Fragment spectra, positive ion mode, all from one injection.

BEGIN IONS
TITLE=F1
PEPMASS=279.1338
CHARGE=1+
57.070 5 C4H9+
111.044 3
149.023 100 C8H5O3+
167.034 3
191.070 3
205.086 3
219.065 7 C12H11O4+ loss of C2H8N2
221.044 3
233.081 3
233.117 2
233.129 4
234.113 3
247.107 4
247.144 2
261.075 3
261.124 7 C14H17N2O3+ loss of H2O
261.160 2
262.108 2
279.134 48 precursor
END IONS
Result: Composition C14H19N2O4+; not identified further. RT 8.7 min.

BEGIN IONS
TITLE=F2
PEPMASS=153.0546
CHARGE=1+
65.039 2
93.034 3
93.070 6
95.049 100 C6H7O+ loss of C2H2O2
95.086 3
97.008 2
97.029 2
97.065 5 C6H9O+ loss of C2O2
107.086 8
109.101 6
111.044 21 C6H7O2+ loss of C2H2O
111.080 4
121.028 4
125.003 3
125.060 18 C7H9O2+ loss of CO
125.096 3
135.081 4
135.117 7
153.055 23 precursor
END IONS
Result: Likely formula C8H8O3 ([M+H]+, ion C8H9O3+). RT 8.5 min.

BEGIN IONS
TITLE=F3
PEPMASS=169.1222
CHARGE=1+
67.054 7 C5H7+
71.049 7 C4H7O+ loss of C6H10O
81.070 31 C6H9+ loss of C4H8O2
93.070 21 C7H9+ loss of C3H8O2
95.049 10 C6H7O+ loss of C4H10O
95.086 24 C7H11+ loss of C3H6O2
105.070 8 C8H9+ loss of C2H8O2
107.086 100 C8H11+ loss of C2H6O2
109.028 7
109.065 54 C7H9O+ loss of C3H8O
109.101 33 C8H13+ loss of C2H4O2
111.044 8 C6H7O2+ loss of C4H10
123.081 34 C8H11O+ loss of C2H6O
123.117 45 C9H15+ loss of CH2O2
127.075 21 C7H11O2+ loss of C3H6
133.101 20 C10H13+ loss of 2 H2O
137.023 9
141.055 9
141.091 10 C8H13O2+ loss of C2H4
151.076 25
151.112 51 C10H15O+ loss of H2O
169.122 24 precursor
END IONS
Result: Composition C10H17O2+; not identified further. RT 8.3 min.

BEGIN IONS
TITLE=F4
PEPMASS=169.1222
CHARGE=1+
67.054 7 C5H7+
71.049 5 C4H7O+ loss of C6H10O
81.070 33 C6H9+ loss of C4H8O2
93.070 20 C7H9+ loss of C3H8O2
95.049 10 C6H7O+ loss of C4H10O
95.086 21 C7H11+ loss of C3H6O2
99.044 6 C5H7O2+ loss of C5H10
105.070 7 C8H9+ loss of C2H8O2
107.086 100 C8H11+ loss of C2H6O2
109.029 5
109.065 78 C7H9O+ loss of C3H8O
109.101 35 C8H13+ loss of C2H4O2
111.044 27 C6H7O2+ loss of C4H10
111.081 5 C7H11O+ loss of C3H6O
123.080 39 C8H11O+ loss of C2H6O
123.117 39 C9H15+ loss of CH2O2
127.075 26 C7H11O2+ loss of C3H6
133.101 20 C10H13+ loss of 2 H2O
141.091 11 C8H13O2+ loss of C2H4
151.076 34
151.112 54 C10H15O+ loss of H2O
169.122 23 precursor
END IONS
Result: Composition C10H17O2+; not identified further. RT 8.6 min.

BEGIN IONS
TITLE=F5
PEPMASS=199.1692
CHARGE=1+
55.055 16 C4H7+
69.070 94 C5H9+
83.086 22 C6H11+
93.070 17 C7H9+
95.049 12 C6H7O+
97.101 15 C7H13+
99.044 41 C5H7O2+
107.086 22 C8H11+ loss of C4H12O2
111.080 16 C7H11O+ loss of C5H12O
111.117 100 C8H15+ loss of C4H8O2
121.065 13
123.080 16
135.080 31
139.039 13
139.076 27
153.055 11
153.091 24
163.076 28
163.148 15 C12H19+ loss of 2 H2O
181.086 51
181.122 11
199.171 11 precursor
END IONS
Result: Composition C12H23O2+; not identified further. RT 8.1 min.

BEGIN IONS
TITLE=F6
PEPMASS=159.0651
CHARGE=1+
55.055 16 C4H7+
57.034 33 C3H5O+
57.070 14 C4H9+
69.070 15 C5H9+ loss of C2H2O4
71.049 49 C4H7O+ loss of C3H4O3
81.070 52 C6H9+ loss of CH2O4
85.028 31 C4H5O2+ loss of C3H6O2
89.060 32 C4H9O2+ loss of C3H2O2
95.086 100
97.065 16 C6H9O+ loss of CH2O3
99.044 97 C5H7O2+ loss of C2H4O2
99.080 27
103.075 22 C5H11O2+ loss of C2O2
113.060 66 C6H9O2+ loss of CH2O2
113.096 58
117.055 18 C5H9O3+ loss of C2H2O
123.080 31
127.039 41 C6H7O3+ loss of CH4O
131.085 23
141.055 25 C7H9O3+ loss of H2O
141.091 61
159.065 94 precursor
END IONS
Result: Precursor ion composition C7H11O4+; no structure assigned. RT 8.8 min.

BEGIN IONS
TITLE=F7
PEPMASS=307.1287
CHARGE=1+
159.081 3 C11H11O+
164.074 3
173.096 3 C12H13O+
187.076 3 C12H11O2+
201.091 4 C13H13O2+
206.117 3 C12H16NO2+
215.071 3 C13H11O3+ loss of C2H8N2O2
215.107 3 C14H15O2+ loss of CH4N2O3
243.102 3
247.107 5 C13H15N2O3+ loss of C2H4O2
247.145 2
257.092 6 C14H13N2O3+ loss of CH6O2
261.112 3
261.125 9
262.108 3 C14H16NO4+ loss of CH3NO
263.140 3 C14H19N2O3+ loss of CO2
275.103 10 C14H15N2O4+ loss of CH4O
275.138 9
289.119 18 C15H17N2O4+ loss of H2O
289.155 7
290.103 6 C15H16NO5+ loss of NH3
307.130 100 precursor
END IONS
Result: Composition C15H19N2O5+; not identified further. RT 8.2 min.

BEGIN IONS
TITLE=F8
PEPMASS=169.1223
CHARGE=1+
67.054 8 C5H7+
71.049 6 C4H7O+ loss of C6H10O
81.070 33 C6H9+ loss of C4H8O2
93.070 22 C7H9+ loss of C3H8O2
95.049 7 C6H7O+ loss of C4H10O
95.086 25 C7H11+ loss of C3H6O2
105.070 9 C8H9+ loss of C2H8O2
107.086 100 C8H11+ loss of C2H6O2
109.065 94 C7H9O+ loss of C3H8O
109.101 34 C8H13+ loss of C2H4O2
111.044 46 C6H7O2+ loss of C4H10
123.080 42 C8H11O+ loss of C2H6O
123.117 40 C9H15+ loss of CH2O2
127.075 6 C7H11O2+ loss of C3H6
133.101 19 C10H13+ loss of 2 H2O
137.024 6
141.055 5
141.091 8 C8H13O2+ loss of C2H4
151.039 12
151.075 47
151.112 56 C10H15O+ loss of H2O
169.122 25 precursor
END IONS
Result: Composition C10H17O2+; not identified further. RT 9.0 min.

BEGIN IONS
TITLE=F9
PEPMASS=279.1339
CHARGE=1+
57.070 5 C4H9+
149.023 100 C8H5O3+
167.034 3
205.086 4
219.113 2
233.081 3
233.117 2
233.128 3
234.112 2
247.107 5 C13H15N2O3+ loss of CH4O
261.087 2
261.124 9 C14H17N2O3+ loss of H2O
262.107 3
279.134 65 precursor
END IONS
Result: Composition C14H19N2O4+; not identified further. RT 8.3 min.

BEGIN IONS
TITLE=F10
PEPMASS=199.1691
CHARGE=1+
55.055 12 C4H7+
69.070 85 C5H9+
83.086 18 C6H11+
93.070 30 C7H9+
95.049 15 C6H7O+
97.065 14 C6H9O+
97.101 15 C7H13+
107.086 16 C8H11+ loss of C4H12O2
111.080 16 C7H11O+ loss of C5H12O
111.117 100 C8H15+ loss of C4H8O2
121.065 42
121.101 15 C9H13+ loss of C3H10O2
123.081 15
135.080 47
139.075 24
149.060 35
153.091 32
163.075 44
163.148 13 C12H19+ loss of 2 H2O
167.070 12
181.086 45
181.122 16
END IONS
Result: Composition C12H23O2+; not identified further. RT 8.8 min.
Ranked candidates for C12H22O2 [M+H]+: 5-Dodecanolide, CCCCCCCC1CCCC(=O)O1, p=0.05; 5,5-dibutyloxolan-2-one, CCCCC1(CCCC)CCC(=O)O1, p=0.03; something else, p=0.92

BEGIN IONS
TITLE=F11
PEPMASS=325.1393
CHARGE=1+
179.118 7 C10H15N2O+
191.107 8 C12H15O2+
201.092 7 C13H13O2+
215.107 7 C14H15O2+
233.081 8 C13H13O4+ loss of C2H8N2O2
261.075 7 C14H13O5+ loss of CH8N2O
261.110 10
261.126 9
262.108 21 C14H16NO4+ loss of CH5NO2
275.139 6
279.085 8
279.137 12
280.118 8 C14H18NO5+ loss of CH3NO
289.107 8
293.113 16 C14H17N2O5+ loss of CH4O
293.150 14
307.082 9
307.115 7
307.129 29 C15H19N2O5+ loss of H2O
307.166 8
308.114 13 C15H18NO6+ loss of NH3
325.140 100 precursor
END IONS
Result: Composition C15H21N2O6+; not identified further. RT 8.3 min.

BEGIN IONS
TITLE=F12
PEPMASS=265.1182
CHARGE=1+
72.081 10 C4H10N+
120.081 2 C8H10N+
146.060 7 C9H8NO+
166.086 3 C9H12NO2+ loss of C4H5NO2
174.079 2
175.087 1 C10H11N2O+ loss of C3H6O3
203.118 5 C12H15N2O+ loss of CH2O3
204.102 1 C12H14NO2+ loss of CH3NO2
205.097 3 C11H13N2O2+ loss of C2H4O2
219.102 2
219.113 5 C12H15N2O2+ loss of CH2O2
220.097 2 C12H14NO3+ loss of CH3NO
221.128 1 C12H17N2O2+ loss of CO2
233.092 3 C12H13N2O3+ loss of CH4O
233.129 2
237.124 8 C12H17N2O3+ loss of CO
247.071 1
247.108 23 C13H15N2O3+ loss of H2O
247.144 4
248.092 4 C13H14NO4+ loss of NH3
248.128 1
265.118 100 precursor
END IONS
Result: Composition C13H17N2O4+; not identified further. RT 8.0 min.

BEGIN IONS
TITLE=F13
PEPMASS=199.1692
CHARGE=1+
55.055 13 C4H7+
69.070 96 C5H9+
71.049 14 C4H7O+
83.086 21 C6H11+
93.070 17 C7H9+
95.049 15 C6H7O+
97.065 14 C6H9O+
97.101 14 C7H13+
99.044 55 C5H7O2+
107.086 17 C8H11+ loss of C4H12O2
111.117 100 C8H15+ loss of C4H8O2
121.065 15
123.080 21
135.080 31
139.075 28
141.055 17
153.091 26
163.075 32
163.148 15 C12H19+ loss of 2 H2O
170.060 35
181.086 47
199.170 14 precursor
END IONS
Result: Composition C12H23O2+; not identified further. RT 8.5 min.
Ranked candidates for C12H22O2 [M+H]+: 5-Dodecanolide, CCCCCCCC1CCCC(=O)O1, p=0.06; 4-(2,2,3-trimethylcyclopentyl)butanoic acid, CC1CCC(CCCC(=O)O)C1(C)C, p=0.04; something else, p=0.90

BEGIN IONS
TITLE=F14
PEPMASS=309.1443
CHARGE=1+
84.044 19 C4H6NO+
120.081 95 C8H10N+
131.049 6 C9H7O+
138.092 4 C8H12NO+
144.066 21 C6H10NO3+
166.086 93 C9H12NO2+
186.092 8 C12H12NO+
203.107 5 C13H15O2+
217.086 7 C13H13O3+ loss of C2H8N2O2
232.097 7 C13H14NO3+ loss of C2H7NO2
245.080 5 C14H13O4+ loss of CH8N2O
246.113 12 C14H16NO3+ loss of CH5NO2
249.124 6 C13H17N2O3+ loss of C2H4O2
259.144 29
263.090 5
263.140 6 C14H19N2O3+ loss of CH2O2
264.124 4 C14H18NO4+ loss of CH3NO
277.118 8 C14H17N2O4+ loss of CH4O
291.100 20
291.136 18
292.118 20 C15H18NO5+ loss of NH3
309.145 100 precursor
END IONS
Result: Composition C15H21N2O5+; not identified further. Class: Carboxylic acids and derivatives. RT 8.6 min.

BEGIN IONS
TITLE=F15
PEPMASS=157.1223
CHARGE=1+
55.055 41 C4H7+
57.034 12 C3H5O+
69.070 100 C5H9+ loss of C4H8O2
79.054 18 C6H7+ loss of C3H10O2
81.070 27 C6H9+ loss of C3H8O2
83.049 22 C5H7O+ loss of C4H10O
83.086 30 C6H11+ loss of C3H6O2
93.070 51 C7H9+ loss of C2H8O2
95.086 28 C7H11+ loss of C2H6O2
97.029 12
97.065 77 C6H9O+ loss of C3H8O
97.101 51 C7H13+ loss of C2H4O2
111.044 24
111.081 76 C7H11O+ loss of C2H6O
111.117 34 C8H15+ loss of CH2O2
121.101 48 C9H13+ loss of 2 H2O
125.023 13
129.091 10 C7H13O2+ loss of C2H4
139.039 71
139.076 77
139.112 79 C9H15O+ loss of H2O
157.122 29 precursor
END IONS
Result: Likely formula C9H16O2 ([M+H]+, ion C9H17O2+). RT 9.0 min.

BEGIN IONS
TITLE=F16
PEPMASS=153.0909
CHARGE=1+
65.039 9 C5H5+ loss of C4H8O2
69.070 9 C5H9+ loss of C4H4O2
79.054 9 C6H7+ loss of C3H6O2
81.070 8 C6H9+ loss of C3H4O2
93.034 13 C6H5O+ loss of C3H8O
93.070 31 C7H9+ loss of C2H4O2
95.049 100 C6H7O+ loss of C3H6O
95.086 13 C7H11+ loss of C2H2O2
97.008 10
97.028 10 C5H5O2+ loss of C4H8
97.065 18 C6H9O+ loss of C3H4O
107.086 38 C8H11+ loss of CH2O2
109.101 26 C8H13+ loss of CO2
111.044 84 C6H7O2+ loss of C3H6
111.080 15 C7H11O+ loss of C2H2O
121.028 14
125.003 13
125.060 80 C7H9O2+ loss of C2H4
125.096 14 C8H13O+ loss of CO
135.081 21 C9H11O+ loss of H2O
135.117 27
153.091 60 precursor
END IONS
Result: Composition C9H13O2+; not identified further. RT 9.0 min.

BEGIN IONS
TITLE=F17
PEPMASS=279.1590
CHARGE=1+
57.070 6 C4H9+
149.023 100 C8H5O3+
167.034 3
176.107 2
205.086 4
219.113 2
233.081 3
233.117 2
233.129 3
234.112 3
235.144 2
247.108 6
261.124 10
261.159 2
262.108 3
END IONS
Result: Likely formula C16H22O4 ([M+H]+, ion C16H23O4+). Class: Benzene and substituted derivatives. RT 8.3 min.
Ranked candidates for C16H22O4 [M+H]+: Dibutyl phthalate, CCCCOC(=O)c1ccccc1C(=O)OCCCC, p=0.41; Diisobutyl phthalate, CC(C)COC(=O)c1ccccc1C(=O)OCC(C)C, p=0.08; Octyl hydrogen phthalate, CCCCCCCCOC(=O)c1ccccc1C(=O)O, p=0.07; something else, p=0.44

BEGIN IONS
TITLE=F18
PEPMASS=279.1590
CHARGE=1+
57.070 5 C4H9+
147.092 7
149.023 100 C8H5O3+
167.034 3
173.096 2
177.102 5
202.123 2
203.117 3
205.086 4
219.112 4
229.134 3
233.080 3
233.128 4
234.113 3
235.144 4
247.108 7
247.144 4
261.088 3
261.124 12
261.160 8
262.108 5
END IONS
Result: Likely formula C16H22O4 ([M+H]+, ion C16H23O4+). RT 8.0 min.
Ranked candidates for C16H22O4 [M+H]+: Dibutyl phthalate, CCCCOC(=O)c1ccccc1C(=O)OCCCC, p=0.32; Octyl hydrogen phthalate, CCCCCCCCOC(=O)c1ccccc1C(=O)O, p=0.08; Butyl isobutyl phthalate, CCCCOC(=O)c1ccccc1C(=O)OCC(C)C, p=0.05; Diisobutyl phthalate, CC(C)COC(=O)c1ccccc1C(=O)OCC(C)C, p=0.04; something else, p=0.51

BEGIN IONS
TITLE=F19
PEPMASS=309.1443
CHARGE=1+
98.060 4 C5H8NO+
120.081 4 C8H10N+
124.076 3 C7H10NO+
166.087 5 C9H12NO2+
175.076 4 C11H11O2+
217.086 4 C13H13O3+ loss of C2H8N2O2
220.097 4 C12H14NO3+ loss of C3H7NO2
231.113 5 C13H15N2O2+ loss of C2H6O3
245.117 3
245.129 5 C14H17N2O2+ loss of CH2O2 + H2O
263.090 5
263.140 7 C14H19N2O3+ loss of CH2O2
264.123 4 C14H18NO4+ loss of CH3NO
265.155 3 C14H21N2O3+ loss of CO2
274.107 3 C15H16NO4+ loss of H2O + NH3
277.084 3
277.118 10 C14H17N2O4+ loss of CH4O
291.100 14
291.135 38 C15H19N2O4+ loss of H2O
292.082 3
292.118 7 C15H18NO5+ loss of NH3
309.145 100 precursor
END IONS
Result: Composition C15H21N2O5+; not identified further. RT 8.3 min.

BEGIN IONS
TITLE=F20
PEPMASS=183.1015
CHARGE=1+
81.070 11 C6H9+
93.070 9 C7H9+ loss of C3H6O3
95.049 9 C6H7O+ loss of C4H8O2
95.086 19 C7H11+ loss of C3H4O3
98.984 8
99.044 11 C5H7O2+ loss of C5H8O
105.034 100 C7H5O+ loss of C3H10O2
109.065 8 C7H9O+ loss of C3H6O2
109.101 14 C8H13+ loss of C2H2O3
119.086 9 C9H11+ loss of CH2O2 + H2O
123.044 20 C7H7O2+ loss of C3H8O
123.080 28 C8H11O+ loss of C2H4O2
123.117 12
125.060 21 C7H9O2+ loss of C3H6O
137.060 8 C8H9O2+ loss of C2H6O
137.096 24 C9H13O+ loss of CH2O2
137.133 8
147.081 7 C10H11O+ loss of 2 H2O
151.039 12
165.091 35 C10H13O2+ loss of H2O
165.127 8
183.102 34 precursor
END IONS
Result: Likely formula C10H14O3 ([M+H]+, ion C10H15O3+). RT 8.8 min.

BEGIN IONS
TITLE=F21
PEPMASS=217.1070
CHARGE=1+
69.070 27 C5H9+
83.049 8 C5H7O+
85.029 9 C4H5O2+
89.060 15 C4H9O2+
101.060 9 C5H9O2+
111.044 37 C6H7O2+
111.117 47 C8H15+
121.065 26 C8H9O+ loss of C2H8O4
123.080 7 C8H11O+ loss of C2H6O4
129.055 18 C6H9O3+ loss of C4H8O2
139.076 9 C8H11O2+ loss of C2H6O3
149.060 39 C9H9O2+ loss of CH8O3
155.070 71 C8H11O3+ loss of C2H6O2
167.070 10 C9H11O3+ loss of CH6O2
172.971 14
173.081 92 C8H13O4+ loss of C2H4O
181.086 8 C10H13O3+ loss of 2 H2O
185.081 12 C9H13O4+ loss of CH4O
198.950 44
199.097 27 C10H15O4+ loss of H2O
200.100 11
217.107 100 precursor
END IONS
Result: Composition C10H17O5+; not identified further. RT 9.0 min.

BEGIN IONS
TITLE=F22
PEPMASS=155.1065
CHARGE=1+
57.034 7 C3H5O+ loss of C6H10O
67.054 41 C5H7+ loss of C4H8O2
69.070 7 C5H9+ loss of C4H6O2
71.049 9 C4H7O+ loss of C5H8O
81.070 53 C6H9+ loss of C3H6O2
85.065 10 C5H9O+ loss of C4H6O
93.070 14 C7H9+ loss of C2H6O2
95.049 36 C6H7O+ loss of C3H8O
95.086 69 C7H11+ loss of C2H4O2
97.065 21 C6H9O+ loss of C3H6O
99.044 15 C5H7O2+ loss of C4H8
109.065 28 C7H9O+ loss of C2H6O
109.101 100 C8H13+ loss of CH2O2
111.044 10 C6H7O2+ loss of C3H8
113.060 8 C6H9O2+ loss of C3H6
119.086 13 C9H11+ loss of 2 H2O
127.075 12 C7H11O2+ loss of C2H4
137.023 9
137.060 17
137.096 36 C9H13O+ loss of H2O
137.133 14
155.107 53 precursor
END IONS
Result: Composition C9H15O2+; not identified further. RT 8.1 min.

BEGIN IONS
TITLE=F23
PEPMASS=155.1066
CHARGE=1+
57.034 9 C3H5O+ loss of C6H10O
67.054 43 C5H7+ loss of C4H8O2
69.070 11 C5H9+ loss of C4H6O2
81.070 71 C6H9+ loss of C3H6O2
85.065 30 C5H9O+ loss of C4H6O
91.054 12 C7H7+ loss of C2H8O2
93.070 18 C7H9+ loss of C2H6O2
95.049 42 C6H7O+ loss of C3H8O
95.086 79 C7H11+ loss of C2H4O2
97.065 11 C6H9O+ loss of C3H6O
99.044 11 C5H7O2+ loss of C4H8
109.065 48 C7H9O+ loss of C2H6O
109.101 100 C8H13+ loss of CH2O2
113.060 21 C6H9O2+ loss of C3H6
119.086 16 C9H11+ loss of 2 H2O
123.044 9
127.075 15 C7H11O2+ loss of C2H4
137.060 36
137.096 43 C9H13O+ loss of H2O
137.133 18
141.055 39
155.107 35 precursor
END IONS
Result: Likely formula C9H14O2 ([M+H]+, ion C9H15O2+). RT 9.0 min.
Ranked candidates for C9H14O2 [M+H]+: 5-pent-1-enyloxolan-2-one, CCCC=CC1CCC(=O)O1, p=0.18; something else, p=0.82

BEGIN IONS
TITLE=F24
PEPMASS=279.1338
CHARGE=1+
57.070 6 C4H9+
147.092 8 C9H11N2+
149.023 99 C8H5O3+
167.034 3
173.096 2
177.102 3
190.123 2
202.122 4
205.086 4
216.135 2
219.113 3
233.081 3
233.128 5 C13H17N2O2+ loss of CH2O2
234.112 3
235.144 3
247.108 7 C13H15N2O3+ loss of CH4O
247.144 3
261.088 4
261.124 14 C14H17N2O3+ loss of H2O
261.159 4
262.107 4 C14H16NO4+ loss of NH3
279.134 100 precursor
END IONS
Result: Composition C14H19N2O4+; not identified further. RT 8.0 min.

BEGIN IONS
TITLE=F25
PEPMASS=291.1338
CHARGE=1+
121.065 5 C8H9O+
145.101 2 C11H13+
187.087 2 C11H11N2O+
202.123 2 C13H16NO+ loss of C2H3NO3
203.107 2 C13H15O2+ loss of C2H4N2O2
217.086 3 C13H13O3+ loss of C2H6N2O
217.098 2 C12H13N2O2+ loss of C3H6O2
231.102 3 C14H15O3+ loss of CH4N2O
231.113 3 C13H15N2O2+ loss of C2H4O2
245.081 3 C14H13O4+ loss of CH6N2
245.116 4
245.129 4 C14H17N2O2+ loss of CH2O2
246.112 6 C14H16NO3+ loss of CH3NO
247.053 4
247.108 5 C13H15N2O3+ loss of C2H4O
248.103 3
259.108 5 C14H15N2O3+ loss of CH4O
259.144 6
273.088 8
273.124 11 C15H17N2O3+ loss of H2O
274.108 13 C15H16NO4+ loss of NH3
291.134 100 precursor
END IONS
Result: Composition C15H19N2O4+; not identified further. RT 8.6 min.

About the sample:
Source given for the study: environmental samples
Method: laboratory 24
Material: algae extract 15% in marine DOM
Extract: PPL solid-phase extraction
Dataset: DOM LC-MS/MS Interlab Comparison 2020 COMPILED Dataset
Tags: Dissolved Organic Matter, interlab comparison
